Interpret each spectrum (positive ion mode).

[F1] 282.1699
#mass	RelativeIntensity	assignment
149.0962	10	C10H13O+
151.0754	9	C9H11O2+
178.0862	16	C10H12NO2+
191.1063	7	C12H15O2+ (loss of C3H9NO2)
194.1176	11	C11H16NO2+ (loss of C4H8O2)
224.0918	15	C11H14NO4+ (loss of C4H10)
236.1283	36	C13H18NO3+ (loss of C2H6O)
240.1224	8	C12H18NO4+ (loss of C3H6)
264.1230	8
282.1701	100	C15H24NO4+ (precursor)
Call: Composition C15H24NO4+; not identified further. Elutes at 1.9 min.

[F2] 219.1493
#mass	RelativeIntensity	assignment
87.0442	5
132.0443	4
132.0809	8	C9H10N+ (loss of C4H9NO)
146.0601	26	C9H8NO+ (loss of C4H11N)
160.0759	100	C10H10NO+ (loss of C3H9N)
201.1038	4
219.1492	90	C13H19N2O+ (precursor)
Call: Ion C13H19N2O+, likely [M+H]+ of C13H18N2O; structure open. Elutes at 2.0 min.

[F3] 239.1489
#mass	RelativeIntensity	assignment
89.0598	100	C4H9O2+
133.0860	44	C6H13O3+
151.0967	3
177.1124	4
Call: Composition C10H23O6+; not identified further. Likely class: Organooxygen compounds. Possibly formed in the source. Elutes at 2.0 min.

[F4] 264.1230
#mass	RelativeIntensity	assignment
111.0440	3	C6H7O2+
169.0498	4	C8H9O4+ (loss of C6H9N)
190.0867	3	C11H12NO2+ (loss of C3H6O2)
218.1176	7	C13H16NO2+ (loss of CH2O2)
232.1178	3
246.0740	3
246.1119	20	C14H16NO3+ (loss of H2O)
246.1521	3
247.0959	7	C14H15O4+ (loss of NH3)
264.1237	100	C14H18NO4+ (precursor)
Call: Composition C14H18NO4+; not identified further. Elutes at 2.0 min.

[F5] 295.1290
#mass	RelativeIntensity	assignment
231.1142	7
232.0968	6	C13H14NO3+ (loss of CH5NO2)
233.1287	8	C13H17N2O2+ (loss of CH2O3)
249.1243	10	C13H17N2O3+ (loss of CH2O2)
259.1080	7	C14H15N2O3+ (loss of 2 H2O)
277.0824	7
277.1185	35	C14H17N2O4+ (loss of H2O)
277.1540	7
278.1034	8	C14H16NO5+ (loss of NH3)
295.1298	100	C14H19N2O5+ (precursor)
Call: Composition C14H19N2O5+; not identified further. Elutes at 2.0 min.

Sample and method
Source given for the study: Ocean Environmental Samples
Acquired on: Q Exactive
Method: Q Exactive LC-MS
Study: 220420 PlumesBlooms EnvMetabOrbi
Tags: Ocean
